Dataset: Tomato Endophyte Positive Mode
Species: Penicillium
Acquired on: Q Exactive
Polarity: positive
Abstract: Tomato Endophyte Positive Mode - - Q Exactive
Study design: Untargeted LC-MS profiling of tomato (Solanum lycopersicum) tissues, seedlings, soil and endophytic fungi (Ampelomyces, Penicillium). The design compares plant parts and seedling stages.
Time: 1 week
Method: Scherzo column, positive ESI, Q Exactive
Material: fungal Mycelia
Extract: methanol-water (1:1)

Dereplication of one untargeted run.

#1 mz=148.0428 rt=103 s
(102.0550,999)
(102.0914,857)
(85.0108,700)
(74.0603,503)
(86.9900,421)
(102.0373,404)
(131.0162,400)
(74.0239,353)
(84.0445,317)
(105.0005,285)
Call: The ion is C5H10NO2S+.
Peak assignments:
  74.0239: C2H4NO2+ loss of C3H6S
  74.0603: C3H8NO+ loss of C2H2OS
  84.0445: C4H6NO+ loss of CH4OS
  85.0108: C4H5S+ loss of CH5NO2
  86.9900: C3H3OS+ loss of C2H7NO
  102.0373: C4H8NS+ loss of CH2O2
  102.0550: C4H8NO2+ loss of CH2S
  105.0005: C3H5O2S+ loss of C2H5N
  131.0162: C5H7O2S+ loss of NH3

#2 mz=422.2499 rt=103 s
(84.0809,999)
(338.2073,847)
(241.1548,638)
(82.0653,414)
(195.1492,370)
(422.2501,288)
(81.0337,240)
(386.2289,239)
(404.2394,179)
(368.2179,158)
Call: C18H36N3O8+; most likely C18H35N3O8 as [M+H]+. No structure assigned.
Peak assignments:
  81.0337: C5H5O+
  82.0653: C5H8N+
  84.0809: C5H10N+
  195.1492: C11H19N2O+
  241.1548: C12H21N2O3+
  338.2073: C17H28N3O4+ loss of CH8O4
  368.2179: C18H30N3O5+ loss of 3 H2O
  386.2289: C18H32N3O6+ loss of 2 H2O
  404.2394: C18H34N3O7+ loss of H2O
  422.2501: C18H36N3O8+ (precursor)

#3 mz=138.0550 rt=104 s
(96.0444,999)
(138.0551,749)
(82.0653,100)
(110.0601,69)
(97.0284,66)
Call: The ion is C7H8NO2+. Possibly formed in the source.
Peak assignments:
  82.0653: C5H8N+ loss of C2O2
  96.0444: C5H6NO+ loss of C2H2O
  97.0284: C5H5O2+ loss of C2H3N
  110.0601: C6H8NO+ loss of CO
  138.0551: C7H8NO2+ (precursor)
